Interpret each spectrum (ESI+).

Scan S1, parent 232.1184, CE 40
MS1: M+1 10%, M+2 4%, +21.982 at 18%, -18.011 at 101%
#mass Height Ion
55.0552 618 C4H7+
56.0504 1429 C3H6N+
69.0707 429 C5H9+
70.0659 1043 C4H8N+
72.0451 393
72.0816 644 C4H10N+
74.0608 5165 C3H8NO+
82.0659 1131 C5H8N+
84.0814 3269 C5H10N+
85.0847 421
86.0969 2663 C5H12N+
97.0290 3293 C5H5O2+
100.0764 4375 C5H10NO+
112.0762 3008 C6H10NO+
132.1020 1290 C6H14NO2+
136.0762 1248 C8H10NO+ loss of C2H8O4
142.0867 405 C7H12NO2+ loss of C3H6O3
150.0917 1451 C9H12NO+ loss of CH6O4
168.1022 488 C9H14NO2+ loss of CH2O2 + H2O
178.0864 1066 C10H12NO2+ loss of 3 H2O
187.0869 536
187.1440 1036
196.0975 7865 C10H14NO3+ loss of 2 H2O
197.1009 433
214.1072 9999 C10H16NO4+ loss of H2O
214.1429 3022
215.1114 472
232.1200 535 C10H18NO5+ precursor
Annotation: Best ion formula, uncertain: C10H18NO5+. Observed at 1.9 min.

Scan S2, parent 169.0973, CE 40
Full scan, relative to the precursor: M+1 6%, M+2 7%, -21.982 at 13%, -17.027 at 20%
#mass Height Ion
66.0347 513 C4H4N+
70.0658 662 C4H8N+ loss of C4H5NO2
81.0706 226
84.0813 200
95.0863 216
98.0605 427 C5H8NO+ loss of C3H5NO
108.0687 652
109.0767 1155 C6H9N2+ loss of C2H4O2
110.0607 218
121.0766 2551 C7H9N2+ loss of CH4O2
121.0844 777
122.0842 1640 C7H10N2+•
123.0915 594 C7H11N2+ loss of CH2O2
124.0762 291
125.0711 1533 C6H9N2O+ loss of C2H4O
126.0915 243
133.0763 1137 C8H9N2+ loss of 2 H2O
141.0380 391
151.0870 9999 C8H11N2O+ loss of H2O
151.1220 337
152.0719 223
152.0905 457
169.0975 3447 C8H13N2O2+ precursor
Annotation: C8H13N2O2+; most likely C8H12N2O2 as [M+H]+. No structure assigned. Likely class: Diazines. Observed at 1.9 min.
Structure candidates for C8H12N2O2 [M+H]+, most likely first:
- 0.05 2-[5-(2-hydroxyethyl)pyrazin-2-yl]ethanol, OCCc1cnc(CCO)cn1
- 0.04 Cc1cncc(CC(O)CO)n1 (in silico)
- 0.04 Cc1cnc(CC(O)CO)cn1 (in silico)
- 0.87 not listed

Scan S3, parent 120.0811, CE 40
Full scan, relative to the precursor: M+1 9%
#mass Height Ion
53.0395 150
91.0550 671 C7H7+ loss of CH3N
93.0704 1337 C7H9+ loss of HCN
95.0496 328
103.0549 6786 C8H7+ loss of NH3
104.0582 236
118.0654 148
120.0811 9999 C8H10N+ precursor
Annotation: Composition C8H10N+; not identified further. Possibly formed in the source. Observed at 1.9 min.

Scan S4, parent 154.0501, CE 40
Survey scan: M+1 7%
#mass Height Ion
57.0708 92
67.0550 88 C5H7+ loss of C2HNO3
71.0862 56
72.9379 235
80.0502 69 C5H6N+ loss of C2H2O3
81.0706 157
82.0659 87 C5H8N+ loss of C2O3
84.0815 76
90.9481 69
95.0610 66
96.0451 54 C5H6NO+ loss of C2H2O2
108.0449 192 C6H6NO+ loss of CH2O2
108.0811 70
109.0649 85
109.1015 54
110.0605 455 C6H8NO+ loss of CO2
113.9641 208
126.0552 835 C6H8NO2+ loss of CO
131.9746 64
136.0399 71 C7H6NO2+ loss of H2O
136.0762 56
140.0341 56 C6H6NO3+ loss of CH2
154.0500 9999 C7H8NO3+ precursor
Annotation: Composition C7H8NO3+; not identified further. Observed at 1.9 min.

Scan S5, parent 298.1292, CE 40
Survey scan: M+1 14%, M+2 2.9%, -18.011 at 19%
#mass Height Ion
70.0659 1494
84.0814 1660
85.0290 749 C4H5O2+
86.0969 811
87.0321 2374
91.0547 2949 C7H7+
103.0548 1332 C8H7+
105.0704 1099 C8H9+
107.0497 698 C7H7O+
110.0717 598
120.0812 4992 C8H10N+
130.0654 1700 C9H8N+
131.0492 728 C9H7O+
131.0578 1771
132.0812 3955 C9H10N+
144.0811 1359 C10H10N+
156.0811 1533 C11H10N+
162.0916 738 C10H12NO+
166.0865 747 C9H12NO2+
174.0913 661 C11H12NO+
178.0863 861 C10H12NO2+
198.0921 969 C13H12NO+
216.1025 1442 C13H14NO2+ loss of CH6O4
234.1131 6640 C13H16NO3+ loss of CH2O2 + H2O
244.0962 549
252.1221 1150
262.1077 4877 C14H16NO4+ loss of 2 H2O
280.1184 9999 C14H18NO5+ loss of H2O
Annotation: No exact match. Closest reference: a known compound, O=CC(NC(Cc1ccccc1)C(=O)O)C(O)C(O)C(O)CO ([M+H]+ 328.1391), shifted by -30.0106 (-CH2O). So [M+H]+ of C14H19NO6. The formula is firmer than the structure. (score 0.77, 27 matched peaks). Observed at 2.0 min.

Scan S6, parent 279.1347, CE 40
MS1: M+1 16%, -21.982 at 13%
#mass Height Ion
57.0708 237
70.0659 4494 C4H8N+ pyrrolinium (proline/pyrrolidine immonium)
84.0815 659 C5H10N+
86.0971 401 C5H12N+
87.0322 294
91.0549 2417 C7H7+ benzyl/tropylium
114.0552 403 C5H8NO2+ from *N1CCCC1C(=O)O
116.0712 9398 C5H10NO2+ from *N1CCCC1C(=O)O
119.0494 1666 C8H7O+
120.0810 506 C8H10N+ phenylalanine immonium
130.0654 247
136.0761 9999 C8H10NO+ tyrosine immonium
147.0441 336 C9H7O2+
149.0233 2795 C8H5O3+
215.1477 334
234.1132 422 C13H16NO3+ loss of CH3NO
243.1422 254
261.1526 515
262.1070 544
279.1340 2622 C14H19N2O4+ precursor
Annotation: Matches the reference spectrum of tyrosyl-proline. Formula C14H18N2O4, ion [M+H]+, structure NC(Cc1ccc(O)cc1)C(=O)N1CCCC1C(=O)O. Belongs to Organic acids and derivatives / Carboxylic acids and derivatives. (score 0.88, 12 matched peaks). Observed at 2.0 min.

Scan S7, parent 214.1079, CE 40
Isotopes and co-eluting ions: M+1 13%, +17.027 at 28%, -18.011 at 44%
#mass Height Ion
55.0551 1178 C4H7+
56.0504 550 C3H6N+
70.0658 2005 C4H8N+
72.0816 2646 C4H10N+
82.0658 1194 C5H8N+
83.0499 513 C5H7O+
84.0814 1570 C5H10N+
86.0969 2097 C5H12N+
97.0290 2325 C5H5O2+
98.0970 565 C6H12N+
100.0764 2920 C5H10NO+
101.0601 594 C5H9O2+
102.0555 575 C4H8NO2+
112.0758 1242 C6H10NO+
114.0555 695 C5H8NO2+
116.0709 3200 C5H10NO2+ loss of C5H6O2
126.0916 463 C7H12NO+ loss of C3H4O3
136.0762 1191 C8H10NO+ loss of C2H6O3
150.0918 1462 C9H12NO+ loss of CH2O2 + H2O
152.0711 1249 C8H10NO2+ loss of C2H6O2
154.0865 556 C8H12NO2+ loss of C2H4O2
168.1021 635 C9H14NO2+ loss of CH2O2
169.0611 390
169.1336 397
178.0864 1871 C10H12NO2+ loss of 2 H2O
196.0974 9999 C10H14NO3+ loss of H2O
197.1002 592
214.1070 6640 C10H16NO4+ precursor
Annotation: Composition C10H16NO4+; not identified further. Observed at 2.0 min.

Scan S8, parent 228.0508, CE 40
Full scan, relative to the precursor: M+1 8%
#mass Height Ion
68.0502 884 C4H6N+
69.0706 881
70.0658 5288
72.0815 1391
74.0244 1500 C2H4NO2+
84.0451 5361 C4H6NO+
84.0814 3647
86.0971 3742
96.0449 1813 C5H6NO+
97.0290 1053 C5H5O2+
110.0240 932 C5H4NO2+
110.0605 1318 C6H8NO+
110.0718 1047
111.0443 1588 C6H7O2+
114.0553 1051 C5H8NO2+
116.0712 1474
126.0554 1182 C6H8NO2+
127.0394 964 C6H7O3+
129.1023 1338
138.0553 2851 C7H8NO2+ loss of C2H2O4
139.0395 9530 C7H7O3+ loss of C2H3NO3
154.0500 4423 C7H8NO3+ loss of C2H2O3
156.0660 1105 C7H10NO3+ loss of C2O3
168.0297 1252 C7H6NO4+ loss of C2H4O2
182.0446 3564 C8H8NO4+ loss of CH2O2
186.0397 961 C7H8NO5+ loss of C2H2O
200.0553 2014 C8H10NO5+ loss of CO
228.0509 9999 C9H10NO6+ precursor
Annotation: Best ion formula, uncertain: C9H10NO6+. Observed at 2.0 min.

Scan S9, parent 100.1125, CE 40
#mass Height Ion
55.0551 1876 C4H7+ loss of C2H7N
56.0504 9999 C3H6N+ loss of C3H8
57.0342 320
57.0705 326
72.0816 1076 C4H10N+ loss of C2H4
80.0583 395
82.0660 3105
82.0736 1862
100.1125 1616 C6H14N+ precursor
Annotation: C6H14N+; most likely C6H13N as [M+H]+. No structure assigned. Observed at 2.0 min.
Structure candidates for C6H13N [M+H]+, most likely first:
- 0.21 Cyclohexylamine, NC1CCCCC1
- 0.08 4-Methylpiperidine, CC1CCNCC1
- 0.03 Hexamethyleneimine, C1CCCNCC1
- 0.68 not listed

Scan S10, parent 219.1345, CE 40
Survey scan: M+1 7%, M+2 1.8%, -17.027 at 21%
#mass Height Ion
57.0707 563 C4H9+
59.0500 452 C3H7O+
60.0452 2407 C2H6NO+
67.0550 530 C5H7+
69.0707 536 C5H9+
70.0295 617 C3H4NO+
72.0451 1085 C3H6NO+
73.0291 362
85.0654 1028 C5H9O+
86.0970 1808 C5H12N+
90.0555 9999 C3H8NO2+
95.0497 661 C6H7O+
98.0243 1266 C4H4NO2+
100.0400 214
103.0757 777 C5H11O2+
113.0602 267
116.0345 1540 C4H6NO3+
124.0761 1653 C7H10NO+ loss of C2H9NO3
132.1024 1299 C6H14NO2+ loss of C3H5NO2
142.0864 699 C7H12NO2+ loss of C2H7NO2
160.0970 231
173.1290 721 C8H17N2O2+ loss of CH2O2
174.1132 242
184.0972 2101 C9H14NO3+ loss of H2O + NH3
202.1073 3198 C9H16NO4+ loss of NH3
202.1431 279
219.1344 365 C9H19N2O4+ precursor
Annotation: C9H19N2O4+; most likely C9H18N2O4 as [M+H]+. No structure assigned. Likely class: Carboxylic acids and derivatives. Observed at 2.0 min.
Structure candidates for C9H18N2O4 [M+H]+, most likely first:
- 0.47 Pantothenamide, CC(C)(CO)C(O)C(=O)NCCC(N)=O
- 0.04 CC(C)(CN)C(O)C(=O)NCCC(=O)O
- 0.49 not listed

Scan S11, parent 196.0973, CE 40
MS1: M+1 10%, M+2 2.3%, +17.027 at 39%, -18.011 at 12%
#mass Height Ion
55.0551 585 C4H7+
59.0500 384 C3H7O+
70.0658 1248 C4H8N+
82.0660 746 C5H8N+
84.0452 431 C4H6NO+
84.0813 1864 C5H10N+
89.0603 408 C4H9O2+
91.0549 1924 C7H7+
96.0450 3186 C5H6NO+
97.0290 420 C5H5O2+ loss of C5H9NO
100.0764 469 C5H10NO+ loss of C5H4O2
110.0606 388 C6H8NO+ loss of C4H6O2
119.0495 1731 C8H7O+ loss of C2H7NO2
120.0811 1678 C8H10N+ loss of C2H4O3
122.0605 349 C7H8NO+ loss of C3H6O2
124.0760 400 C7H10NO+ loss of C3H4O2
136.0762 7065 C8H10NO+ loss of C2H4O2
137.0602 3593 C8H9O2+ loss of C2H5NO
140.0708 387 C7H10NO2+ loss of C3H4O
147.0439 586 C9H7O2+ loss of CH7NO
149.0712 440
150.0919 929 C9H12NO+ loss of CH2O2
152.0711 1523 C8H10NO2+ loss of C2H4O
168.1022 1180 C9H14NO2+ loss of CO
178.0862 1824 C10H12NO2+ loss of H2O
179.0693 1395
179.1177 559
196.0976 9999 C10H14NO3+ precursor
Annotation: Best ion formula, uncertain: C10H14NO3+. Observed at 2.0 min.

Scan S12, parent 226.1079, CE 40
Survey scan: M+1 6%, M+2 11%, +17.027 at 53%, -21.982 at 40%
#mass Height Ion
55.0551 1582 C4H7+
59.0500 328 C3H7O+
70.0659 2344 C4H8N+
72.0815 306 C4H10N+
82.0659 1338 C5H8N+
83.0497 364 C5H7O+
84.0451 1232 C4H6NO+
84.0813 911 C5H10N+
86.0970 416 C5H12N+
96.0814 247 C6H10N+
100.0763 281 C5H10NO+
101.0604 618 C5H9O2+
110.0719 375
116.0712 1442 C5H10NO2+
120.0810 438 C8H10N+
126.0552 3532 C6H8NO2+
127.0393 1162 C6H7O3+ loss of C5H9NO
142.0865 279 C7H12NO2+ loss of C4H4O2
149.0715 305
152.0710 216 C8H10NO2+ loss of C3H6O2
166.0866 391 C9H12NO2+ loss of C2H4O2
180.0651 251
181.0974 372
190.0861 402 C11H12NO2+ loss of 2 H2O
191.0817 226
208.0968 1365 C11H14NO3+ loss of H2O
209.0921 746
226.1073 9999 C11H16NO4+ precursor
Annotation: Composition C11H16NO4+; not identified further. Observed at 2.0 min.

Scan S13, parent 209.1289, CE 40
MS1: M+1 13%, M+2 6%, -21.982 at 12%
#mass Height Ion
55.0550 163 C4H7+
70.0658 529 C4H8N+
72.0815 201 C4H10N+
82.0659 125 C5H8N+
84.0451 143 C4H6NO+
84.0813 647 C5H10N+
86.0969 256 C5H12N+
87.0447 306 C4H7O2+
89.0603 141
94.0660 152 C6H8N+
103.0395 316
110.0606 135 C6H8NO+ loss of C5H9NO
110.0720 191
110.0970 638 C7H12N+ loss of C4H5NO2
120.0810 377 C8H10N+ loss of C3H7NO2
123.0919 178 C7H11N2+ loss of C4H6O2
135.0919 156 C8H11N2+ loss of C3H6O2
136.1124 225 C9H14N+ loss of C2H3NO2
137.1071 143 C8H13N2+ loss of C3H4O2
147.0556 185 C8H7N2O+ loss of C3H10O
148.1118 129 C10H14N+ loss of CH3NO2
149.1077 1507 C9H13N2+ loss of C2H4O2
163.1228 1826 C10H15N2+ loss of CH2O2
164.1071 461 C10H14NO+ loss of CH3NO
181.0967 131
191.1188 995 C11H15N2O+ loss of H2O
192.1025 194 C11H14NO2+ loss of NH3
209.1291 9999 C11H17N2O2+ precursor
Annotation: Composition C11H17N2O2+; not identified further. Observed at 2.0 min.

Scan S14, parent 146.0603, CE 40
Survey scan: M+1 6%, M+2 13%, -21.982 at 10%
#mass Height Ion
56.0502 61
84.0814 304
91.0549 415 C7H7+ loss of C2HNO
100.1125 122
117.0578 149 C8H7N+•
118.0654 1257 C8H8N+ loss of CO
119.0495 59 C8H7O+ loss of HCN
119.0859 64
128.0497 754 C9H6N+ loss of H2O
146.0603 9999 C9H8NO+ precursor
Annotation: Composition C9H8NO+; not identified further. Observed at 2.0 min.

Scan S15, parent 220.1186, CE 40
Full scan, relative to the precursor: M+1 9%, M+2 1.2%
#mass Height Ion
57.0708 629 C4H9+
59.0500 509 C3H7O+
67.0550 526 C5H7+
69.0706 580 C5H9+
70.0296 543 C3H4NO+
72.0450 1254 C3H6NO+
73.0291 353 C3H5O2+
85.0653 1096 C5H9O+
86.0969 231 C5H12N+
87.0809 233 C5H11O+
90.0556 9999 C3H8NO2+
95.0495 563 C6H7O+
98.0241 1384 C4H4NO2+
103.0759 829 C5H11O2+ from *C(O)C(C)(C)CO
113.0599 302 C6H9O2+
116.0346 1334 C4H6NO3+ from *C(=O)NCCC(=O)O
124.0762 1616 C7H10NO+ loss of C2H8O4
142.0867 755 C7H12NO2+ loss of C2H6O3
166.0863 265 C9H12NO2+ loss of 3 H2O
174.1124 207 C8H16NO3+ loss of CH2O2
184.0974 2037 C9H14NO3+ loss of 2 H2O
202.1075 2820 C9H16NO4+ loss of H2O
205.1582 229
220.1177 4069 C9H18NO5+ precursor
Annotation: Putatively pantothenic acid (C9H17NO5, [M+H]+): CC(C)(CO)C(O)C(=O)NCCC(=O)O. (Organic oxygen compounds / Organooxygen compounds). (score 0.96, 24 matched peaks). Observed at 2.0 min.

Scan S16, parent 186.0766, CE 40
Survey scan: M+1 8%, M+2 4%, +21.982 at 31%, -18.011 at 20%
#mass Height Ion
55.0551 511 C4H7+
56.0504 248
62.0609 1203 C2H8NO+
69.0706 1420 C5H9+
70.0658 988 C4H8N+
72.0815 731 C4H10N+
80.0501 229
84.0451 1219 C4H6NO+
84.0814 685 C5H10N+
86.0971 815 C5H12N+ loss of C3O4
96.0450 251
96.0816 268
98.0605 2685 C5H8NO+ loss of C3H4O3
100.0399 646 C4H6NO2+ loss of C4H6O2
112.0757 374
114.0918 250
122.0604 344
126.0552 1329 C6H8NO2+ loss of C2H4O2
138.0554 287
140.0708 9999 C7H10NO2+ loss of CH2O2
141.0748 345
144.0658 463 C6H10NO3+ loss of C2H2O
168.0655 337
186.0760 594 C8H12NO4+ precursor
Annotation: Composition C8H12NO4+; not identified further. Observed at 2.1 min.

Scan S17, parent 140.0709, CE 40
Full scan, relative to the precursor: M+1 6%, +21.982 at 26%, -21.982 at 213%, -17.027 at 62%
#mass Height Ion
53.0394 676 C4H5+ loss of C3H5NO2
55.0551 2311 C4H7+ loss of C3H3NO2
56.0504 1284 C3H6N+ loss of C4H4O2
56.9655 364
58.0659 736 C3H8N+ loss of C4H2O2
67.0550 1104 C5H7+ loss of C2H3NO2
68.0502 445 C4H6N+ loss of C3H4O2
69.0343 850 C4H5O+ loss of C3H5NO
69.0707 1756 C5H9+ loss of C2HNO2
70.0659 3923 C4H8N+ loss of C3H2O2
71.0498 360
80.0502 1592 C5H6N+ loss of C2H4O2
81.0339 395
81.0705 556 C6H9+ loss of CHNO2
84.0814 1819 C5H10N+ loss of C2O2
94.0659 1986 C6H8N+ loss of CH2O2
95.0497 610 C6H7O+ loss of CH3NO
95.0861 705
96.0451 613 C5H6NO+ loss of C2H4O
96.0810 631 C6H10N+ loss of CO2
97.0652 539 C6H9O+ loss of HNCO
98.0605 9999 C5H8NO+ loss of C2H2O
111.9689 350
112.0398 615 C5H6NO2+ loss of C2H4
112.0762 1931 C6H10NO+ loss of CO
122.0606 1483 C7H8NO+ loss of H2O
122.0798 458
140.0708 7392 C7H10NO2+ precursor
Annotation: Composition C7H10NO2+; not identified further. Observed at 2.1 min.

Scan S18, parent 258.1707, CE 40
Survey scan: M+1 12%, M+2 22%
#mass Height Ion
55.0551 268
57.0708 202
58.0660 9999 C3H8N+
67.0550 319
69.0707 306
70.0659 1221 C4H8N+
72.0814 933 C4H10N+
81.0706 1865 C6H9+
84.0452 273
84.0815 1654 C5H10N+
85.0654 201
86.0970 1284 C5H12N+
95.0862 287
112.0509 235
116.0710 207
120.0808 251
123.1171 2566 C9H15+
129.1022 260
130.0867 235
140.1436 334
258.1703 8695 C13H24NO4+ precursor
Annotation: C13H24NO4+; most likely C13H23NO4 as [M+H]+. No structure assigned. Observed at 2.1 min.
Structure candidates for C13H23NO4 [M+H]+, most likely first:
- 0.39 4-oxo-4-(2,2,6,6-tetramethylpiperidin-4-yl)oxybutanoic acid, CC1(C)CC(OC(=O)CCC(=O)O)CC(C)(C)N1
- 0.07 COC(=O)CC(=O)OC1CC(C)(C)NC(C)(C)C1
- 0.54 not listed

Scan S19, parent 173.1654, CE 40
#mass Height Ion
55.0551 479 C4H7+
56.0503 748 C3H6N+
57.0708 1822 C4H9+
67.0550 535 C5H7+
70.0659 1366 C4H8N+
72.0815 7655 C4H10N+
81.0705 1504 C6H9+ loss of C3H12N2O
84.0814 1982 C5H10N+ loss of C4H11NO
85.0291 7270
85.0655 1913 C5H9O+ loss of C4H12N2
86.0971 3125 C5H12N+ loss of C4H9NO
100.0763 654 C5H10NO+ loss of C4H11N
102.0554 561
109.0653 1681
111.0443 763
114.0918 658 C6H12NO+ loss of C3H9N
116.0709 1158
122.0197 1137
127.0759 513
127.0868 1404
127.1235 536 C7H15N2+ loss of C2H6O
128.1072 812 C7H14NO+ loss of C2H7N
137.0601 1470
145.0971 639
146.0598 870
150.0144 1369
156.1383 9999 C9H18NO+ loss of NH3
173.1650 2325 C9H21N2O+ precursor
Annotation: C9H21N2O+; most likely C9H20N2O as [M+H]+. No structure assigned. Likely class: Carboximidic acids and derivatives. Observed at 2.1 min.

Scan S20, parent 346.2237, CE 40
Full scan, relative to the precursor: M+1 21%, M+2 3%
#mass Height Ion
58.0660 262
62.0609 559 C2H8NO+
67.0551 231
70.0658 613 C4H8N+
72.0815 474 C4H10N+
81.0705 1404 C6H9+
84.0451 205
84.0813 1628 C5H10N+
86.0971 594 C5H12N+
95.0859 223
101.0238 363
102.0916 9999 C5H12NO+
123.1172 1672 C9H15+
128.1072 475 C7H14NO+
145.0498 381
188.0817 230
214.0621 243
346.2222 5107 C17H32NO6+ precursor
Annotation: C17H32NO6+; most likely C17H31NO6 as [M+H]+. No structure assigned. Observed at 2.1 min.
Structure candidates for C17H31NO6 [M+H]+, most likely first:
- 0.16 CC1(C)CC(OC(=O)CCC(=O)OCCO)CC(C)(C)N1CCO (in silico)
- 0.05 CC1(C)CC(OCCOC(=O)CCC(=O)O)CC(C)(C)N1CCO (in silico)
- 0.79 not listed

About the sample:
Source: Mus musculus
MS platform: ABI Sciex 5600 TripleTOF
Study design: Ovariectomized mice were given irisin or saline, with sham-operated mice as controls, to test effects on bone repair and gut protection. Fecal metabolomics was run on mice.
Material: Feces
Treatment: ovariectomy plus saline injection
Run details: chromatography: Reversed phase; ACQUITY UPLC BEH C18 (100 x 2.1mm,1.7um); sample source: feces
Dataset: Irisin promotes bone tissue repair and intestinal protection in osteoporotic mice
